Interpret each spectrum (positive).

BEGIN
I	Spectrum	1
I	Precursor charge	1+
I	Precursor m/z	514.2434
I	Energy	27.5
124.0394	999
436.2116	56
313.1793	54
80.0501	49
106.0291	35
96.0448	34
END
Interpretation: C28H36NO8+; most likely C28H35NO8 as [M+H]+. No structure assigned.
Peak formulas, by exact mass: 436.2116 C26H30NO5+ (C2H6O3 lost); 313.1793 C20H25O3+; 124.0394 C6H6NO2+; 80.0501 C5H6N+

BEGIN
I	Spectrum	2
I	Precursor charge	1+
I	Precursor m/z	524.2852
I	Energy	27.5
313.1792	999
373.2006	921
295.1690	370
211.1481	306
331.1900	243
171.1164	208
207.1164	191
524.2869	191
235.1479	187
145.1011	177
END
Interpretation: C27H42NO9+; most likely C27H38O9 as [M+NH4]+. No structure assigned.
Peak formulas, by exact mass: 524.2869 precursor; 373.2006 C22H29O5+; 331.1900 C20H27O4+; 313.1792 C20H25O3+; 235.1479 C18H19+; 211.1481 C16H19+; 207.1164 C16H15+; 171.1164 C13H15+; 145.1011 C11H13+

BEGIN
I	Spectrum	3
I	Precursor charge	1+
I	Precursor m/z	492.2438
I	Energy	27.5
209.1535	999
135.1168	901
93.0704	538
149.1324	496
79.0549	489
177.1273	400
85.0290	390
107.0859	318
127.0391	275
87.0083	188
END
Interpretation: C22H38NO11+; most likely C22H34O11 as [M+NH4]+. No structure assigned.
Chance of each structure for C22H34O11 [M+NH4]+: CCC=CCC1C(CC(=O)OC)CCC1OC1OC(COC(=O)CC(=O)O)C(O)C(O)C1O (in silico) (0.15); not listed (0.85)
Peak formulas, by exact mass: 209.1535 C13H21O2+; 177.1273 C12H17O+; 149.1324 C11H17+; 135.1168 C10H15+; 127.0391 C6H7O3+; 107.0859 C8H11+; 93.0704 C7H9+; 87.0083 C3H3O3+; 85.0290 C4H5O2+; 79.0549 C6H7+

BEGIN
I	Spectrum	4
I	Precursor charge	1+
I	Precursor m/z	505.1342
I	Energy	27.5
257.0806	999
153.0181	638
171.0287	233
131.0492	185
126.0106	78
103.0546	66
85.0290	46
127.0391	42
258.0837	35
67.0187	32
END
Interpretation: The ion is C24H25O12+.
Peak formulas, by exact mass: 257.0806 C15H13O4+; 171.0287 C7H7O5+; 153.0181 C7H5O4+; 131.0492 C9H7O+; 127.0391 C6H7O3+; 103.0546 C8H7+; 85.0290 C4H5O2+

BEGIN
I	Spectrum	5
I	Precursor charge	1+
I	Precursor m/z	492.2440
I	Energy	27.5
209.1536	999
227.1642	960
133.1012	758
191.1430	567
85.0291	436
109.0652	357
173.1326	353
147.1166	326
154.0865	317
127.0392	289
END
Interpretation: The ion is C22H38NO11+.
Peak formulas, by exact mass: 227.1642 C13H23O3+; 209.1536 C13H21O2+; 191.1430 C13H19O+; 173.1326 C13H17+; 154.0865 C8H12NO2+; 147.1166 C11H15+; 133.1012 C10H13+; 127.0392 C6H7O3+; 109.0652 C7H9O+; 85.0291 C4H5O2+

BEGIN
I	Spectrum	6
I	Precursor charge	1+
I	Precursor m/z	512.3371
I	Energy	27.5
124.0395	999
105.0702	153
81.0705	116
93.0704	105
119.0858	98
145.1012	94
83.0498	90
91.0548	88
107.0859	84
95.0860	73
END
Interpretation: The ion is C31H46NO5+.
Peak formulas, by exact mass: 145.1012 C11H13+; 124.0395 C6H6NO2+; 119.0858 C9H11+; 107.0859 C8H11+; 105.0702 C8H9+; 95.0860 C7H11+; 93.0704 C7H9+; 91.0548 C7H7+; 83.0498 C5H7O+; 81.0705 C6H9+

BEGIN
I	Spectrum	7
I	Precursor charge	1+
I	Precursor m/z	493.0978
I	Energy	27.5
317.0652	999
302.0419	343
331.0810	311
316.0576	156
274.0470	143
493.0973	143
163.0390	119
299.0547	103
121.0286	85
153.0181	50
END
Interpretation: C22H21O13+; most likely C22H20O13 as [M+H]+. No structure assigned. Likely class: Flavonoids.
Peak formulas, by exact mass: 493.0973 precursor; 331.0810 C17H15O7+; 317.0652 C16H13O7+; 316.0576 C16H12O7+•; 302.0419 C15H10O7+•; 299.0547 C16H11O6+; 274.0470 C14H10O6+•; 163.0390 C9H7O3+; 153.0181 C7H5O4+; 121.0286 C7H5O2+

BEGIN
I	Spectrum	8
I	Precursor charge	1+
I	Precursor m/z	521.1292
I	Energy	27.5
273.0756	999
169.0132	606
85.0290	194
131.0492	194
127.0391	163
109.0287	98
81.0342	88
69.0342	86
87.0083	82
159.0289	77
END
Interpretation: The ion is C24H25O13+. Likely class: Flavonoids.
Peak formulas, by exact mass: 273.0756 C15H13O5+; 169.0132 C7H5O5+; 159.0289 C6H7O5+; 131.0492 C9H7O+; 127.0391 C6H7O3+; 109.0287 C6H5O2+; 87.0083 C3H3O3+; 85.0290 C4H5O2+; 81.0342 C5H5O+; 69.0342 C4H5O+

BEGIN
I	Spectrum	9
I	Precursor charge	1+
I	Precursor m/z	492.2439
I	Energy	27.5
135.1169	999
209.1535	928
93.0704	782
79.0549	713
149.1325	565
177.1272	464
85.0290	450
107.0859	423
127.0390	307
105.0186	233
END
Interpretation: C22H38NO11+; most likely C22H34O11 as [M+NH4]+. No structure assigned.
Chance of each structure for C22H34O11 [M+NH4]+: CCC=CCC1C(CC(=O)OC)CCC1OC1OC(COC(=O)CC(=O)O)C(O)C(O)C1O (in silico) (0.15); not listed (0.85)
Peak formulas, by exact mass: 209.1535 C13H21O2+; 177.1272 C12H17O+; 149.1325 C11H17+; 135.1169 C10H15+; 127.0390 C6H7O3+; 107.0859 C8H11+; 105.0186 C3H5O4+; 93.0704 C7H9+; 85.0290 C4H5O2+; 79.0549 C6H7+

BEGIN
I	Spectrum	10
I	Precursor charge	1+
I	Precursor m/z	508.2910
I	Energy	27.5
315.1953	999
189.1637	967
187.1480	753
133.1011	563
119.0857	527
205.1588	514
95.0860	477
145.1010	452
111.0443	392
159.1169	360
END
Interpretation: C27H42NO8+; most likely C27H38O8 as [M+NH4]+. No structure assigned.
Peak formulas, by exact mass: 315.1953 C20H27O3+; 205.1588 C14H21O+; 189.1637 C14H21+; 187.1480 C14H19+; 159.1169 C12H15+; 145.1010 C11H13+; 133.1011 C10H13+; 119.0857 C9H11+; 111.0443 C6H7O2+; 95.0860 C7H11+

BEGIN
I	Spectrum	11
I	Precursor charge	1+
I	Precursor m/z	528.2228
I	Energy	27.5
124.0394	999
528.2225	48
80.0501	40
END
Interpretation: The ion is C28H34NO9+. Likely class: Prenol lipids.
Peak formulas, by exact mass: 528.2225 precursor; 124.0394 C6H6NO2+; 80.0501 C5H6N+

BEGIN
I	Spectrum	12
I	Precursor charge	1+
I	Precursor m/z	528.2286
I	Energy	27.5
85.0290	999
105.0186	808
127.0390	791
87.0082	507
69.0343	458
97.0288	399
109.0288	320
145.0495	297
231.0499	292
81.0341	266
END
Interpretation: C21H38NO14+; most likely C21H34O14 as [M+NH4]+. No structure assigned.
Peak formulas, by exact mass: 231.0499 C9H11O7+; 145.0495 C6H9O4+; 127.0390 C6H7O3+; 109.0288 C6H5O2+; 105.0186 C3H5O4+; 97.0288 C5H5O2+; 87.0082 C3H3O3+; 85.0290 C4H5O2+; 81.0341 C5H5O+; 69.0343 C4H5O+

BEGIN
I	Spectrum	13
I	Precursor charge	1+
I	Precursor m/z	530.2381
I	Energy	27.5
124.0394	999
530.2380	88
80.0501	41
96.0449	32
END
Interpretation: The ion is C28H36NO9+. Likely class: Prenol lipids.
Peak formulas, by exact mass: 530.2380 precursor; 124.0394 C6H6NO2+; 80.0501 C5H6N+

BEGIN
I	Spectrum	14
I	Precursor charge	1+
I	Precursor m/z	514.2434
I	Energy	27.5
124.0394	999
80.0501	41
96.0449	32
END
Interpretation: The ion is C28H36NO8+.
Peak formulas, by exact mass: 124.0394 C6H6NO2+; 80.0501 C5H6N+

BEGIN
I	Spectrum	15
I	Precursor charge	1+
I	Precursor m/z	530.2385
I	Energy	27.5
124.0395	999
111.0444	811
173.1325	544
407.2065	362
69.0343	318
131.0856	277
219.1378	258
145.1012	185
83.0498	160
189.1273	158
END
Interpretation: The ion is C28H36NO9+.
Peak formulas, by exact mass: 407.2065 C22H31O7+; 219.1378 C14H19O2+; 189.1273 C13H17O+; 173.1325 C13H17+; 145.1012 C11H13+; 131.0856 C10H11+; 124.0395 C6H6NO2+; 111.0444 C6H7O2+; 83.0498 C5H7O+; 69.0343 C4H5O+

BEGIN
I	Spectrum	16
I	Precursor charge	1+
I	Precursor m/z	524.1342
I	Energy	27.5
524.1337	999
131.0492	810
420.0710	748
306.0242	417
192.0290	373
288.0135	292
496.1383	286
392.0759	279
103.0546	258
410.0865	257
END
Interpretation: Precursor ion composition C30H22NO8+; no structure assigned.
Peak formulas, by exact mass: 524.1337 precursor; 496.1383 C29H22NO7+ (CO lost); 420.0710 C22H14NO8+; 410.0865 C21H16NO8+; 392.0759 C21H14NO7+; 306.0242 C13H8NO8+; 192.0290 C9H6NO4+; 131.0492 C9H7O+; 103.0546 C8H7+

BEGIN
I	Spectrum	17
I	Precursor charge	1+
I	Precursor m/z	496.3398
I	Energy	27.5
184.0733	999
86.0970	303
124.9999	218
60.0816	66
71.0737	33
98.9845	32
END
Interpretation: lysophosphatidylcholine; LPC 16:0; C24H50NO7P; [M+H]+. Branching and the place of the chain on the backbone are not determined.
Peak formulas, by exact mass: 184.0733 C5H15NO4P+; 124.9999 C2H6O4P+; 86.0970 C5H12N+; 60.0816 C3H10N+

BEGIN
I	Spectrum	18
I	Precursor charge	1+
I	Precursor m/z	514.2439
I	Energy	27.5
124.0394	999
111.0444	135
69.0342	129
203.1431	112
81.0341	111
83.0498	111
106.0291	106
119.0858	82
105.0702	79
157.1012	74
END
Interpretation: C28H36NO8+; most likely C28H35NO8 as [M+H]+. No structure assigned.
Peak formulas, by exact mass: 203.1431 C14H19O+; 157.1012 C12H13+; 124.0394 C6H6NO2+; 119.0858 C9H11+; 111.0444 C6H7O2+; 106.0291 C6H4NO+; 105.0702 C8H9+; 83.0498 C5H7O+; 81.0341 C5H5O+; 69.0342 C4H5O+

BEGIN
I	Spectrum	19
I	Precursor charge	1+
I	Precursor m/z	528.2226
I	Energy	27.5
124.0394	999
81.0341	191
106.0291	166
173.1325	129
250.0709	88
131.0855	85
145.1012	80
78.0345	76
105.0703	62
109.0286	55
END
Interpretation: The ion is C28H34NO9+.
Peak formulas, by exact mass: 250.0709 C12H12NO5+; 173.1325 C13H17+; 145.1012 C11H13+; 131.0855 C10H11+; 124.0394 C6H6NO2+; 109.0286 C6H5O2+; 106.0291 C6H4NO+; 105.0703 C8H9+; 81.0341 C5H5O+; 78.0345 C5H4N+

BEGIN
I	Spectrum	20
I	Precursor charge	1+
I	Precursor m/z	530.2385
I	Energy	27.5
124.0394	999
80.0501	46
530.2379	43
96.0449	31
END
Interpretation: The ion is C28H36NO9+. Likely class: Prenol lipids.
Peak formulas, by exact mass: 530.2379 precursor; 124.0394 C6H6NO2+; 80.0501 C5H6N+

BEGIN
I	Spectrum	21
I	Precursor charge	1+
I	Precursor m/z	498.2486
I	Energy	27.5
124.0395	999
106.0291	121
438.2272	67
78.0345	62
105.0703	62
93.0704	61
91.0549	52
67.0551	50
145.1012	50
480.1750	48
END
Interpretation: C28H36NO7+; most likely C28H35NO7 as [M+H]+. No structure assigned.
Peak formulas, by exact mass: 438.2272 C26H32NO5+ (C2H4O2 lost); 145.1012 C11H13+; 124.0395 C6H6NO2+; 106.0291 C6H4NO+; 105.0703 C8H9+; 93.0704 C7H9+; 91.0549 C7H7+; 78.0345 C5H4N+; 67.0551 C5H7+

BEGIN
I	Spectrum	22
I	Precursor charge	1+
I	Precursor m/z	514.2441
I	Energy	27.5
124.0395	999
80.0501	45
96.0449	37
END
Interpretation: The ion is C28H36NO8+.
Peak formulas, by exact mass: 124.0395 C6H6NO2+; 80.0501 C5H6N+

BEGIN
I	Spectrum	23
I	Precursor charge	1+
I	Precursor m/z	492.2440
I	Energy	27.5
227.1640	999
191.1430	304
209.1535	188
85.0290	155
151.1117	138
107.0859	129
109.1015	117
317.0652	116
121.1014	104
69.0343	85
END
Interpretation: C22H38NO11+; most likely C22H34O11 as [M+NH4]+. No structure assigned.
Peak formulas, by exact mass: 227.1640 C13H23O3+; 209.1535 C13H21O2+; 191.1430 C13H19O+; 151.1117 C10H15O+; 121.1014 C9H13+; 109.1015 C8H13+; 107.0859 C8H11+; 85.0290 C4H5O2+; 69.0343 C4H5O+

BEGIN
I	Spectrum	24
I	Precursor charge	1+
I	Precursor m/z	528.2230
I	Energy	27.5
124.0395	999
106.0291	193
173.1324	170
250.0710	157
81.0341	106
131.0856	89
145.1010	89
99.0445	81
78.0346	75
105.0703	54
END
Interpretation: C28H34NO9+; most likely C28H33NO9 as [M+H]+. No structure assigned.
Peak formulas, by exact mass: 250.0710 C12H12NO5+; 173.1324 C13H17+; 145.1010 C11H13+; 131.0856 C10H11+; 124.0395 C6H6NO2+; 106.0291 C6H4NO+; 105.0703 C8H9+; 99.0445 C5H7O2+; 81.0341 C5H5O+; 78.0346 C5H4N+

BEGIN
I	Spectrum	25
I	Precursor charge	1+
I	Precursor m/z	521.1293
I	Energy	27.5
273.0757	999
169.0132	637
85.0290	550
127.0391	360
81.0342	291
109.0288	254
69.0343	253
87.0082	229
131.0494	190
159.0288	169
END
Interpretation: The ion is C24H25O13+. Likely class: Flavonoids.
Peak formulas, by exact mass: 273.0757 C15H13O5+; 169.0132 C7H5O5+; 159.0288 C6H7O5+; 131.0494 C9H7O+; 127.0391 C6H7O3+; 109.0288 C6H5O2+; 87.0082 C3H3O3+; 85.0290 C4H5O2+; 81.0342 C5H5O+; 69.0343 C4H5O+

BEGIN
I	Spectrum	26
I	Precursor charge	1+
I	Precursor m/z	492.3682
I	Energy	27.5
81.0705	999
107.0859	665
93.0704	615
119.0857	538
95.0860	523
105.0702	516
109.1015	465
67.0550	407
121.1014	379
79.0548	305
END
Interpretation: The ion is C29H50NO5+.
Peak formulas, by exact mass: 121.1014 C9H13+; 119.0857 C9H11+; 109.1015 C8H13+; 107.0859 C8H11+; 105.0702 C8H9+; 95.0860 C7H11+; 93.0704 C7H9+; 81.0705 C6H9+; 79.0548 C6H7+; 67.0550 C5H7+

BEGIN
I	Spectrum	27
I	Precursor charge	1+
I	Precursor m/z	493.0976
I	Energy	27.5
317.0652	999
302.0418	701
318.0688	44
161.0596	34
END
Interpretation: C22H21O13+; most likely C22H20O13 as [M+H]+. No structure assigned. Likely class: Flavonoids.
Peak formulas, by exact mass: 317.0652 C16H13O7+; 302.0418 C15H10O7+•

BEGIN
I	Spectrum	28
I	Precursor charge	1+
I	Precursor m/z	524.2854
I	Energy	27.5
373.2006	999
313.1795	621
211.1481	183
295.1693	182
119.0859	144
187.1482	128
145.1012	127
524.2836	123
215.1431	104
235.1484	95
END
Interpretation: C27H42NO9+; most likely C27H38O9 as [M+NH4]+. No structure assigned.
Peak formulas, by exact mass: 524.2836 precursor; 373.2006 C22H29O5+; 313.1795 C20H25O3+; 235.1484 C18H19+; 215.1431 C15H19O+; 211.1481 C16H19+; 187.1482 C14H19+; 145.1012 C11H13+; 119.0859 C9H11+

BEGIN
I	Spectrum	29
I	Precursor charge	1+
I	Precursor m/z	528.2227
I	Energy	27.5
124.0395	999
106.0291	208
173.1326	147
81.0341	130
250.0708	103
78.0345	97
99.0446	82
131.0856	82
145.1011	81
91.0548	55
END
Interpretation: The ion is C28H34NO9+.
Peak formulas, by exact mass: 250.0708 C12H12NO5+; 173.1326 C13H17+; 145.1011 C11H13+; 131.0856 C10H11+; 124.0395 C6H6NO2+; 106.0291 C6H4NO+; 99.0446 C5H7O2+; 91.0548 C7H7+; 81.0341 C5H5O+; 78.0345 C5H4N+

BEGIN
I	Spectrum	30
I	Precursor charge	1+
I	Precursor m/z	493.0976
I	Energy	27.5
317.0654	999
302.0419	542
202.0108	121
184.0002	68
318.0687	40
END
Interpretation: C22H21O13+; most likely C22H20O13 as [M+H]+. No structure assigned. Likely class: Flavonoids.
Peak formulas, by exact mass: 317.0654 C16H13O7+; 302.0419 C15H10O7+•; 202.0108 C7H6O7+•

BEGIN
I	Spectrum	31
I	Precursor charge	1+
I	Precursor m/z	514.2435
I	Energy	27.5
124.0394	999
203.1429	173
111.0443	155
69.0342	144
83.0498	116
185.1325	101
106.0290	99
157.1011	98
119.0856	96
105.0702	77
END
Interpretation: C28H36NO8+; most likely C28H35NO8 as [M+H]+. No structure assigned.
Peak formulas, by exact mass: 203.1429 C14H19O+; 185.1325 C14H17+; 157.1011 C12H13+; 124.0394 C6H6NO2+; 119.0856 C9H11+; 111.0443 C6H7O2+; 106.0290 C6H4NO+; 105.0702 C8H9+; 83.0498 C5H7O+; 69.0342 C4H5O+

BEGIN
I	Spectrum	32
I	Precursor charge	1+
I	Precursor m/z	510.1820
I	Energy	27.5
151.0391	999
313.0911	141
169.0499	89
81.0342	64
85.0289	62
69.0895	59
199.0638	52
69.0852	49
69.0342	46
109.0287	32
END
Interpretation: C20H32NO14+; most likely C20H28O14 as [M+NH4]+. No structure assigned. Likely class: Tannins.
Chance of each structure for C20H28O14 [M+NH4]+: 6-O-Vanilloylsucrose, COc1cc(C(=O)OCC2OC(OC3(CO)OC(CO)C(O)C3O)C(O)C(O)C2O)ccc1O (0.08); COc1cc(C(=O)OCC2OC(OC3OC(CO)C(O)C(O)C3O)C(O)C(O)C2O)ccc1O (0.04); not listed (0.88)
Peak formulas, by exact mass: 313.0911 C14H17O8+; 169.0499 C8H9O4+; 151.0391 C8H7O3+; 85.0289 C4H5O2+; 81.0342 C5H5O+; 69.0342 C4H5O+

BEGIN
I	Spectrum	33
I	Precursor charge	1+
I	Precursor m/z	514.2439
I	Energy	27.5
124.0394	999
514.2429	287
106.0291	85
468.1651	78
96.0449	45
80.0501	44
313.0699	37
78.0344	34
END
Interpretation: C28H36NO8+; most likely C28H35NO8 as [M+H]+. No structure assigned.
Peak formulas, by exact mass: 514.2429 precursor; 124.0394 C6H6NO2+; 106.0291 C6H4NO+; 96.0449 C5H6NO+; 80.0501 C5H6N+

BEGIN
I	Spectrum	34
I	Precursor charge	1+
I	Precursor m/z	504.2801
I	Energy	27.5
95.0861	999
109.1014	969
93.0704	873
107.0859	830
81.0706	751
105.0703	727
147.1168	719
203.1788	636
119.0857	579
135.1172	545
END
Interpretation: C24H42NO10+; most likely C24H38O10 as [M+NH4]+. No structure assigned.
Peak formulas, by exact mass: 203.1788 C15H23+; 147.1168 C11H15+; 135.1172 C10H15+; 119.0857 C9H11+; 109.1014 C8H13+; 107.0859 C8H11+; 105.0703 C8H9+; 95.0861 C7H11+; 93.0704 C7H9+; 81.0706 C6H9+

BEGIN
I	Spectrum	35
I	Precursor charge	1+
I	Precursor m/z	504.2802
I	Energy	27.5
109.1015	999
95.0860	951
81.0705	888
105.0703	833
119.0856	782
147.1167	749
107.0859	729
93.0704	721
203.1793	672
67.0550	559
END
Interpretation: C24H42NO10+; most likely C24H38O10 as [M+NH4]+. No structure assigned.
Peak formulas, by exact mass: 203.1793 C15H23+; 147.1167 C11H15+; 119.0856 C9H11+; 109.1015 C8H13+; 107.0859 C8H11+; 105.0703 C8H9+; 95.0860 C7H11+; 93.0704 C7H9+; 81.0705 C6H9+; 67.0550 C5H7+

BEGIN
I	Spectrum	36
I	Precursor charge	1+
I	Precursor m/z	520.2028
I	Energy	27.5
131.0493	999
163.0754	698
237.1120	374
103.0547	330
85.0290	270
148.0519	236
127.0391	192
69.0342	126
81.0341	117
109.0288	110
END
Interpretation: C22H34NO13+; most likely C22H30O13 as [M+NH4]+. No structure assigned.
Chance of each structure for C22H30O13 [M+NH4]+: COc1cc(C=CCO)ccc1OC(CO)COC1OC(COC(=O)CC(=O)O)C(O)C(O)C1O (in silico) (0.15); not listed (0.85)
Peak formulas, by exact mass: 237.1120 C13H17O4+; 163.0754 C10H11O2+; 148.0519 C9H8O2+•; 131.0493 C9H7O+; 127.0391 C6H7O3+; 109.0288 C6H5O2+; 103.0547 C8H7+; 85.0290 C4H5O2+; 81.0341 C5H5O+; 69.0342 C4H5O+

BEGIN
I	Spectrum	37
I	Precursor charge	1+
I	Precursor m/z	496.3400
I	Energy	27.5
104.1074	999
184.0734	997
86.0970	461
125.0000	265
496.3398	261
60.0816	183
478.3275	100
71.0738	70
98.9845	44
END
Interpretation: lysophosphatidylcholine; LPC 16:0; C24H50NO7P; [M+H]+. Branching and the place of the chain on the backbone are not determined.
Peak formulas, by exact mass: 496.3398 precursor; 184.0734 C5H15NO4P+; 125.0000 C2H6O4P+; 104.1074 C5H14NO+; 98.9845 H4O4P+; 86.0970 C5H12N+; 60.0816 C3H10N+

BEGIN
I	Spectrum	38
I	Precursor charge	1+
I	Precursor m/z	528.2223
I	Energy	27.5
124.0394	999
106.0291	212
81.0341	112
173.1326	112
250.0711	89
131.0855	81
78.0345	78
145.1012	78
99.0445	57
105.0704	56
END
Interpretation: The ion is C28H34NO9+.
Peak formulas, by exact mass: 250.0711 C12H12NO5+; 173.1326 C13H17+; 145.1012 C11H13+; 131.0855 C10H11+; 124.0394 C6H6NO2+; 106.0291 C6H4NO+; 105.0704 C8H9+; 99.0445 C5H7O2+; 81.0341 C5H5O+; 78.0345 C5H4N+

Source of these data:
Species named by the depositors: Scutellaria barbata
Mass spectrometer: Q Exactive
Study: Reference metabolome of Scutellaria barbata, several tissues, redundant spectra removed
